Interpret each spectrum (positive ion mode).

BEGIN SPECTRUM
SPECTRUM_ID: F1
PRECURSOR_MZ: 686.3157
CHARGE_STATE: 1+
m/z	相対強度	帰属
155.0795	92
226.1554	91
244.1655	255
245.1676	62
270.1405	45	C7H20N5O6+
283.1776	62
301.1849	230	C13H25N4O4+
386.1406	41
398.2391	1000
399.2416	194
399.3062	44
400.2383	43
622.0244	45
686.3140	377	C29H48N7O10S+ (precursor)
END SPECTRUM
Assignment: C29H48N7O10S+; most likely C29H47N7O10S as [M+H]+. No structure assigned. (p = 0.90). tR 145 s.
Possible structures for C29H47N7O10S [M+H]+ (probability): CSCCC(NC(C)=O)C(=O)NC(CC(=O)O)C(=O)N1CCCC1C(=O)NCC(=O)N1CCCC1C(=O)NC(CCCCN)C(=O)O (in silico) (0.21); none of these (0.79)

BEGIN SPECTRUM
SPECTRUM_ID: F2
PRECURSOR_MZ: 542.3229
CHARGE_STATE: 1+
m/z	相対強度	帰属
104.1059	207	C5H14NO+
124.9987	58	C2H6O4P+
184.0731	1000	C5H15NO4P+
185.0761	57
258.1086	24
524.3113	39
525.3152	23
542.3238	184	C28H49NO7P+ (precursor)
END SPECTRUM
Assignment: Fragments are those of a lysophosphatidylcholine. Mass fits LPC 20:5, C28H48NO7P, as [M+H]+. tR 489 s.

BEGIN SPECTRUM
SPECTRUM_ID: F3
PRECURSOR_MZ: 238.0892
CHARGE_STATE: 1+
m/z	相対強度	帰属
105.0691	161	C8H9+
107.0844	630	C8H11+
119.0849	219	C9H11+
134.0957	1000	C9H12N+
135.0983	148
144.0798	108	C10H10N+ (C2H6O2S lost)
145.0877	637	C10H11N+•
146.0956	333	C10H12N+ (C2H4O2S lost)
149.0415	328	C9H9S+ (C3H7NO2 lost)
151.0563	206	C9H11S+ (C3H5NO2 lost)
158.0951	334	C11H12N+ (CH4O2S lost)
175.0569	133	C11H11S+ (CH5NO2 lost)
192.0836	165	C11H14NS+ (CH2O2 lost)
238.0876	235	C12H16NO2S+ (precursor)
END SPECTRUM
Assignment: C12H16NO2S+; most likely C12H15NO2S as [M+H]+. No structure assigned. Likely class: Carboxylic acids and derivatives. (p = 0.98). tR 250 s.
Possible structures for C12H15NO2S [M+H]+ (probability): 2-(3,4-dimethylphenyl)-1,3-thiazolidine-4-carboxylic acid, Cc1ccc(C2NC(C(=O)O)CS2)cc1C (0.16); 2-(3,5-dimethylphenyl)-1,3-thiazolidine-4-carboxylic acid, Cc1cc(C)cc(C2NC(C(=O)O)CS2)c1 (0.16); none of these (0.68)

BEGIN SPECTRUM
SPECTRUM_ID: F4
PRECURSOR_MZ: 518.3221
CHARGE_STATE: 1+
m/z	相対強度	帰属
104.1063	166	C5H14NO+
124.9992	84	C2H6O4P+
163.0161	30
166.0625	30
184.0727	1000	C5H15NO4P+
185.0765	67
258.1107	25
335.2573	21
500.3087	56	C26H47NO6P+ (H2O lost)
518.3220	136	C26H49NO7P+ (precursor)
END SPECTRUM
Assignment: Level 3: LPC 18:3 | C26H48NO7P | [M+H]+. tR 486 s.

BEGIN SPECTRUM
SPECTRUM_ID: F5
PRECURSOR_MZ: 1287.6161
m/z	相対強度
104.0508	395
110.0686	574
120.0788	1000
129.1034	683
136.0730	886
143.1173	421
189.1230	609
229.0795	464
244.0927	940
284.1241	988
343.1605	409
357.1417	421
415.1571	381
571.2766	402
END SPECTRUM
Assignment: No confident match or formula. tR 418 s.

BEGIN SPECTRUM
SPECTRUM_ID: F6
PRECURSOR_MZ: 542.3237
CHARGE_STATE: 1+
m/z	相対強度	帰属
104.1062	208	C5H14NO+
124.9993	117	C2H6O4P+
166.0598	25
181.0233	21
184.0731	1000	C5H15NO4P+
184.1013	28
185.0762	63
258.1103	25
481.2325	21
524.3122	46	C28H47NO6P+ (H2O lost)
542.3217	114	C28H49NO7P+ (precursor)
END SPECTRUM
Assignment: LPC 20:5, C28H48NO7P, [M+H]+; lysophosphatidylcholine by its class-specific fragments. tR 491 s.

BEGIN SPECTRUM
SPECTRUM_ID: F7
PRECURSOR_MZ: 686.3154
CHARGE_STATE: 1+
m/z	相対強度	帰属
127.0861	46	C6H11N2O+
129.1007	91
147.1128	44	C6H15N2O2+
155.0816	86	C7H11N2O2+
174.0573	91	C7H12NO2S+
226.1549	107
244.1662	423
245.1665	74	C12H25N2OS+
252.0897	56
301.1861	323	C13H25N4O4+
302.1841	54	C17H24N3O2+
398.2385	1000
399.2405	240
686.3156	439	C29H48N7O10S+ (precursor)
END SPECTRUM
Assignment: C29H48N7O10S+; most likely C29H47N7O10S as [M+H]+. No structure assigned. Likely class: Polypeptides. (p = 0.91). tR 146 s.
Possible structures for C29H47N7O10S [M+H]+ (probability): CSCCC(NC(C)=O)C(=O)NC(CC(=O)O)C(=O)N1CCCC1C(=O)NCC(=O)N1CCCC1C(=O)NC(CCCCN)C(=O)O (in silico) (0.21); none of these (0.79)

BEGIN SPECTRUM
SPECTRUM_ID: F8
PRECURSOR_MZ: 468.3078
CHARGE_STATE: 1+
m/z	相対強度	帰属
104.1061	82	C5H14NO+
105.1114	39
125.0002	123
164.9208	32
184.0724	1000	C5H15NO4P+
185.0774	75
217.8586	31
245.0890	33
258.1139	35
285.2401	116	C17H33O3+
295.1907	32
365.4095	34
450.2984	50
468.3077	103	C22H47NO7P+ (precursor)
END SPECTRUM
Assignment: [M+H]+ of LPC 14:0, C22H46NO7P (rule-based lipid annotation). tR 478 s.

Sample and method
Organism: Homo sapiens
Acquired on: maXis
Study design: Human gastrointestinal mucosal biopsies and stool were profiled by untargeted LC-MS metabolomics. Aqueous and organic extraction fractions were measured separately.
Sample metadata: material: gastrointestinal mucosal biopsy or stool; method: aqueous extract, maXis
Dataset: Human dataset
